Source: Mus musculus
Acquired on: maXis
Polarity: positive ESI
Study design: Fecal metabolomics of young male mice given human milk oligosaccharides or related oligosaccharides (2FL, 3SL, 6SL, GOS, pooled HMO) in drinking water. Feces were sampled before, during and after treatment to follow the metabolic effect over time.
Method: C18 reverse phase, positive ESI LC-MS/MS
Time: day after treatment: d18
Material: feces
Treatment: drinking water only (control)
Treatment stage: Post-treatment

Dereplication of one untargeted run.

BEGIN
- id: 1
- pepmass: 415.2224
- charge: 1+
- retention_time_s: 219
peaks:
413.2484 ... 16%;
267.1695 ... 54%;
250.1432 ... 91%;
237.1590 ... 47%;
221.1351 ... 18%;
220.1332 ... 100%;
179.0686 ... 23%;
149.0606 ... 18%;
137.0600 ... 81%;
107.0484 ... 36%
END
Likely formula C23H30N2O5 ([M+H]+, ion C23H31N2O5+). Class: Phenols.
Fragment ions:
267.1695: C14H23N2O3+
250.1432: C14H20NO3+
237.1590: C13H21N2O2+
220.1332: C13H18NO2+
179.0686: C10H11O3+
149.0606: C9H9O2+
137.0600: C8H9O2+
107.0484: C7H7O+
Ranked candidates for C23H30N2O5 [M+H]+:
COc1cc(CCC(=O)NCCCCNC(=O)CCc2ccc(O)cc2)ccc1O (in silico), p=0.20
none of these, p=0.80

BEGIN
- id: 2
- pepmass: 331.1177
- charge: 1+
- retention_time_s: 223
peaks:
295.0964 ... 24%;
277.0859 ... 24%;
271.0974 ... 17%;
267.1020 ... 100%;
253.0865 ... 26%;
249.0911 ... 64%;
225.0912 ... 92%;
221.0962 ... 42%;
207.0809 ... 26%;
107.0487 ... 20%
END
Likely formula C18H18O6 ([M+H]+, ion C18H19O6+).
Fragment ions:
295.0964: C18H15O4+ (loss of 2 H2O)
277.0859: C18H13O3+ (loss of 3 H2O)
271.0974: C16H15O4+ (loss of C2H4O2)
267.1020: C17H15O3+ (loss of CH2O2 + H2O)
253.0865: C16H13O3+ (loss of C2H6O3)
249.0911: C17H13O2+ (loss of CH6O4)
225.0912: C15H13O2+
221.0962: C16H13O+
207.0809: C15H11O+
107.0487: C7H7O+

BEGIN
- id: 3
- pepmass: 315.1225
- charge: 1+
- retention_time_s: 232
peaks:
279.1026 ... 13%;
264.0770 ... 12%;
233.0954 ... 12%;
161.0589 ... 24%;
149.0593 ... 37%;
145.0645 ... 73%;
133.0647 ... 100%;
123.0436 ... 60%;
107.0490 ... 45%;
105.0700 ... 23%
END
Likely formula C18H18O5 ([M+H]+, ion C18H19O5+). Class: Furanoid lignans.
Fragment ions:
279.1026: C18H15O3+ (loss of 2 H2O)
233.0954: C17H13O+ (loss of CH6O4)
161.0589: C10H9O2+
149.0593: C9H9O2+
145.0645: C10H9O+
133.0647: C9H9O+
123.0436: C7H7O2+
107.0490: C7H7O+
105.0700: C8H9+
Ranked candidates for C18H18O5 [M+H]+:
5-Hydroxyenterolactone, O=C1OCC(Cc2cccc(O)c2)C1Cc1cc(O)cc(O)c1, p=0.21
4'-Hydroxyenterolactone, O=C1OCC(Cc2ccc(O)c(O)c2)C1Cc1cccc(O)c1, p=0.10
4-Hydroxyenterolactone, O=C1OCC(Cc2cccc(O)c2)C1Cc1ccc(O)c(O)c1, p=0.08
2-Hydroxyenterolactone, O=C1OCC(Cc2cccc(O)c2)C1Cc1cccc(O)c1O, p=0.04
6-Hydroxyenterolactone, O=C1OCC(Cc2cccc(O)c2)C1Cc1cc(O)ccc1O, p=0.04
none of these, p=0.53

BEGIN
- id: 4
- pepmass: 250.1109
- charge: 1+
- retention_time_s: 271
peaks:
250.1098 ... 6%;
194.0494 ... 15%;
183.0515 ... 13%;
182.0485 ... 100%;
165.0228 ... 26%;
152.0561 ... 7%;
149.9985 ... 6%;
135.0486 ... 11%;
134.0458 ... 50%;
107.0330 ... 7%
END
Likely formula C11H15N5S ([M+H]+, ion C11H16N5S+). Class: Imidazopyrimidines.
Fragment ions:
250.1098: C11H16N5S+ (precursor)
194.0494: C7H8N5S+ (loss of C4H8)
182.0485: C6H8N5S+ (loss of C5H8)
165.0228: C6H5N4S+ (loss of C5H11N)
134.0458: C5H4N5+
Ranked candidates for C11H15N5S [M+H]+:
N-(3-methylbut-2-enyl)-2-methylsulfanyl-7H-purin-6-amine, CSc1nc(NCC=C(C)C)c2[nH]cnc2n1, p=0.34
none of these, p=0.66

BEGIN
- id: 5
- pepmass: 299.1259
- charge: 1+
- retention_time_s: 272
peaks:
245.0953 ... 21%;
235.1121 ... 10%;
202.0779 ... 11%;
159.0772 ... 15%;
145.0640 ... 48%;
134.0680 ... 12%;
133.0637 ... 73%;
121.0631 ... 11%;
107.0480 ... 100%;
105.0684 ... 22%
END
Level 3: C18H18O4 | [M+H]+ | Enterolactone or isomer | O=C1OCC(Cc2cccc(O)c2)C1Cc1cccc(O)c1. (Lignans, neolignans and related compounds / Furanoid lignans).
Fragment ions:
245.0953: C18H13O+ (loss of 3 H2O)
145.0640: C10H9O+
133.0637: C9H9O+
121.0631: C8H9O+
107.0480: C7H7O+
105.0684: C8H9+

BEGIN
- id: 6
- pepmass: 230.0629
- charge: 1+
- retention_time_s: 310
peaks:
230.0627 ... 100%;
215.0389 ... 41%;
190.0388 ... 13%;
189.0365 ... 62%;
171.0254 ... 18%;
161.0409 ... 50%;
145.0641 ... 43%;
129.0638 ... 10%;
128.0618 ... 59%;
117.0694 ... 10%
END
Ion formula C13H12NOS+; adduct and structure open.
Fragment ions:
230.0627: C13H12NOS+ (precursor)
189.0365: C11H9OS+ (loss of C2H3N)
171.0254: C11H7S+ (loss of C2H5NO)
161.0409: C10H9S+ (loss of C3H3NO)
145.0641: C10H9O+ (loss of C3H3NS)
117.0694: C9H9+

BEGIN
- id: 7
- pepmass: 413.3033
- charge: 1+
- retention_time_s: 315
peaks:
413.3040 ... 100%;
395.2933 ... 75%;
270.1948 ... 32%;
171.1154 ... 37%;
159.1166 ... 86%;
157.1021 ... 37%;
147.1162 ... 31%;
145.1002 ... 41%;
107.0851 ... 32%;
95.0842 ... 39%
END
Best ion formula, uncertain: C27H41O3+.
Fragment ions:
413.3040: C27H41O3+ (precursor)
395.2933: C27H39O2+ (loss of H2O)
171.1154: C13H15+
159.1166: C12H15+
147.1162: C11H15+
145.1002: C11H13+
107.0851: C8H11+
95.0842: C7H11+

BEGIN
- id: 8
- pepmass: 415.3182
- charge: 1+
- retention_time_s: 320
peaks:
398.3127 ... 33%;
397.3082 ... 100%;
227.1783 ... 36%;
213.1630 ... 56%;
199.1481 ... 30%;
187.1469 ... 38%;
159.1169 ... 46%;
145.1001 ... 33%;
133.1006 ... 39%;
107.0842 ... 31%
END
Ion formula C27H43O3+; adduct and structure open. Class: Steroids and steroid derivatives.
Fragment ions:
397.3082: C27H41O2+ (loss of H2O)
227.1783: C17H23+
213.1630: C16H21+
199.1481: C15H19+
187.1469: C14H19+
159.1169: C12H15+
145.1001: C11H13+
133.1006: C10H13+
107.0842: C8H11+

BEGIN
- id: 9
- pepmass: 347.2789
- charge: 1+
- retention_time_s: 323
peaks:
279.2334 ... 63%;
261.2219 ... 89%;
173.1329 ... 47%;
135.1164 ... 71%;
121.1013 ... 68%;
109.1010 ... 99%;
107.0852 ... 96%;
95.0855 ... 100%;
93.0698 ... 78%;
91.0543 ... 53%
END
Likely formula C19H38O5 ([M+H]+, ion C19H39O5+). Class: Fatty Acyls.
Fragment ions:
279.2334: C18H31O2+ (loss of CH8O3)
261.2219: C18H29O+ (loss of CH10O4)
173.1329: C13H17+
135.1164: C10H15+
121.1013: C9H13+
109.1010: C8H13+
107.0852: C8H11+
95.0855: C7H11+
93.0698: C7H9+
91.0543: C7H7+
Ranked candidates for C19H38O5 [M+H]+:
methyl 9,10,18-trihydroxyoctadecanoate, COC(=O)CCCCCCCC(O)C(O)CCCCCCCCO, p=0.04
9,18-dihydroxy-10-methoxyoctadecanoic acid, COC(CCCCCCCCO)C(O)CCCCCCCC(=O)O, p=0.04
10,18-dihydroxy-9-methoxyoctadecanoic acid, COC(CCCCCCCC(=O)O)C(O)CCCCCCCCO, p=0.04
none of these, p=0.88

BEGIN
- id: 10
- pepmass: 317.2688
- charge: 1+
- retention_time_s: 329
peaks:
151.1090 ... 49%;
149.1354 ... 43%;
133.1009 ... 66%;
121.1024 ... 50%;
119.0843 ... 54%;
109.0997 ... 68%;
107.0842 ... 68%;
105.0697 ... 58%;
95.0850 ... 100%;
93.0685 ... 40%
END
Likely formula C18H36O4 ([M+H]+, ion C18H37O4+). Class: Fatty Acyls.
Fragment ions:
133.1009: C10H13+
119.0843: C9H11+
109.0997: C8H13+
107.0842: C8H11+
105.0697: C8H9+
95.0850: C7H11+
93.0685: C7H9+

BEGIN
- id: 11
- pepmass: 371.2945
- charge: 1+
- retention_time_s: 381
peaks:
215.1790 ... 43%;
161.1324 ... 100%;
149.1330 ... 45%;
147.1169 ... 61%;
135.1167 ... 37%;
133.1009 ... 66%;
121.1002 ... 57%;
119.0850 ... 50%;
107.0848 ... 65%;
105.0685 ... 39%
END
Ion formula C25H39O2+; adduct and structure open. Class: Steroids and steroid derivatives.
Fragment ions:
215.1790: C16H23+
161.1324: C12H17+
149.1330: C11H17+
147.1169: C11H15+
135.1167: C10H15+
133.1009: C10H13+
121.1002: C9H13+
119.0850: C9H11+
107.0848: C8H11+
105.0685: C8H9+

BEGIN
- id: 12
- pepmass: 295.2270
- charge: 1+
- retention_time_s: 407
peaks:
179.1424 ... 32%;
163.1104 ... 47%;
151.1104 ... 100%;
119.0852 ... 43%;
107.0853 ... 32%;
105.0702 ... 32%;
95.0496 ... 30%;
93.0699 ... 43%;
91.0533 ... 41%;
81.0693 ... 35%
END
Ion formula C18H31O3+; adduct and structure open.
Fragment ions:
179.1424: C12H19O+
163.1104: C11H15O+
151.1104: C10H15O+
119.0852: C9H11+
107.0853: C8H11+
105.0702: C8H9+
95.0496: C6H7O+
93.0699: C7H9+
91.0533: C7H7+
81.0693: C6H9+

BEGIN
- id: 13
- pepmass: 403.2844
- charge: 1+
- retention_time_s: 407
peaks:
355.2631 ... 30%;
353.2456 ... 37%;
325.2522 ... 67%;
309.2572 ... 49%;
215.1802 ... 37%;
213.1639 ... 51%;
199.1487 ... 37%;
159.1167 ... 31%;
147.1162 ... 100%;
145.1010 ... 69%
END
Ion formula C25H39O4+; adduct and structure open. Class: Steroids and steroid derivatives.
Fragment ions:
355.2631: C24H35O2+ (loss of CH4O2)
353.2456: C24H33O2+ (loss of CH6O2)
325.2522: C23H33O+ (loss of C2H6O3)
309.2572: C23H33+ (loss of C2H6O4)
215.1802: C16H23+
213.1639: C16H21+
199.1487: C15H19+
159.1167: C12H15+
147.1162: C11H15+
145.1010: C11H13+

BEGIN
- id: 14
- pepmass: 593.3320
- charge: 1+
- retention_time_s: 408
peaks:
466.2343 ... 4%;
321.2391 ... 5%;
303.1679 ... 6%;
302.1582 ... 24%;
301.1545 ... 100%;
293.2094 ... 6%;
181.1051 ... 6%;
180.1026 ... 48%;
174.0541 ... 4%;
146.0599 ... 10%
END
Likely formula C33H44N4O6 ([M+H]+, ion C33H45N4O6+). Class: Tetrapyrroles and derivatives.
Fragment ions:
301.1545: C17H21N2O3+
293.2094: C18H29O3+
180.1026: C10H14NO2+
174.0541: C10H8NO2+
146.0599: C9H8NO+
Ranked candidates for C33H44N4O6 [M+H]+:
Urobilinogen, CCC1=C(C)C(Cc2[nH]c(Cc3[nH]c(CC4NC(=O)C(C)=C4CC)c(C)c3CCC(=O)O)c(CCC(=O)O)c2C)NC1=O, p=0.45
none of these, p=0.55

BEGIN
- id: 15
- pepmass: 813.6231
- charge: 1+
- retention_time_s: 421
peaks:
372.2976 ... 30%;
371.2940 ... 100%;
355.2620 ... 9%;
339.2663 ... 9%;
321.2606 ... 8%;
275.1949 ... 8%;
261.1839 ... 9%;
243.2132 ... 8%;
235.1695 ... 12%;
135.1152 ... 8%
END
Ion formula C50H85O8+; adduct and structure open. Class: Steroids and steroid derivatives.
Fragment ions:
371.2940: C25H39O2+
355.2620: C24H35O2+
339.2663: C24H35O+
321.2606: C17H37O5+
261.1839: C17H25O2+
235.1695: C15H23O2+
135.1152: C10H15+
Ranked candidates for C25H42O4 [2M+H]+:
COC(=O)CCC(C)C1CCC2C3CC(O)C4CC(O)CCC4(C)C3CCC12C, p=0.21
COC(=O)CCC(C)C1CCC2C3C(O)CC4CC(O)CCC4(C)C3CCC12C, p=0.14
Methyl Deoxycholate, COC(=O)CCC(C)C1CCC2C3CCC4CC(O)CCC4(C)C3CC(O)C12C, p=0.04
COC(=O)CCC(C)C1CCC2C3CCC4CC(O)CCC4(C)C3C(O)CC12C, p=0.04
COC(=O)CCC(C)C1CCC2C3CCC4(O)CC(O)CCC4(C)C3CCC12C, p=0.03
none of these, p=0.54

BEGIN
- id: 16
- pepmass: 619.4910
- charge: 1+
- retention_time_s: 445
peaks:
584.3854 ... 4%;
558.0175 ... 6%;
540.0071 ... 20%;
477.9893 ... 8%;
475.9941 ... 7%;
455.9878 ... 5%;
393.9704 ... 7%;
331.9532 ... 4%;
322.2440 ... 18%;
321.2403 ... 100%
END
Ion formula C36H68NaO6+; adduct and structure open.

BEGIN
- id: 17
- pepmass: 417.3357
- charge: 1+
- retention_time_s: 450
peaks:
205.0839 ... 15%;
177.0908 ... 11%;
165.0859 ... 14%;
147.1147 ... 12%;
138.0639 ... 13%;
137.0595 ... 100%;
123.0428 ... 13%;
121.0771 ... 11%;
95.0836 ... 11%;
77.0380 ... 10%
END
Ion formula C27H45O3+; adduct and structure open.
Fragment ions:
205.0839: C12H13O3+
177.0908: C11H13O2+
137.0595: C8H9O2+
123.0428: C7H7O2+
77.0380: C6H5+

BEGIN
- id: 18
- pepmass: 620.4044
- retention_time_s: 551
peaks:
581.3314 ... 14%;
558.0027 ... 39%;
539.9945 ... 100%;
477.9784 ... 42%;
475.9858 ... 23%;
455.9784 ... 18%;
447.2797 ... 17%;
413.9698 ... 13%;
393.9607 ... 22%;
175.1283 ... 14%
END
No annotation.

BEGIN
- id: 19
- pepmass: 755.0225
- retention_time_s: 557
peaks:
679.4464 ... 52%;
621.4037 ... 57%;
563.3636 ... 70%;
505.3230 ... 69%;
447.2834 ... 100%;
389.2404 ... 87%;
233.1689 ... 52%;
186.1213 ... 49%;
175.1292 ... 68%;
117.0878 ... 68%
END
Not annotated.

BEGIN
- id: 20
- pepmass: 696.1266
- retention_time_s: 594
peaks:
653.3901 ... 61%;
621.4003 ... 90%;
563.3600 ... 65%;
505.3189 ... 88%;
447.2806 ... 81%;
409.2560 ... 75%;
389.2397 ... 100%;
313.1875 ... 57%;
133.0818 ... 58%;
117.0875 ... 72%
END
No confident match or formula.

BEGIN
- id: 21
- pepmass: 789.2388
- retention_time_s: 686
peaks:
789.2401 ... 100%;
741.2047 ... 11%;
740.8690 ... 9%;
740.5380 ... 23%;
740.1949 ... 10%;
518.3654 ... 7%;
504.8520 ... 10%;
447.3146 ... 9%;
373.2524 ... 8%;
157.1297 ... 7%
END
Not annotated.

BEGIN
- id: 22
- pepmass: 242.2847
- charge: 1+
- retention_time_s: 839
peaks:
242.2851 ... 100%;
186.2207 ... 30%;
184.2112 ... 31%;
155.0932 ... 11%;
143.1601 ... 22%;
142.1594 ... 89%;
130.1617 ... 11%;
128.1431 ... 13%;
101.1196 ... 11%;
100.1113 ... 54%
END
Ion formula C16H36N+; adduct and structure open. Class: Organonitrogen compounds.
Fragment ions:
242.2851: C16H36N+ (precursor)
186.2207: C12H28N+ (loss of C4H8)
142.1594: C9H20N+
128.1431: C8H18N+
100.1113: C6H14N+
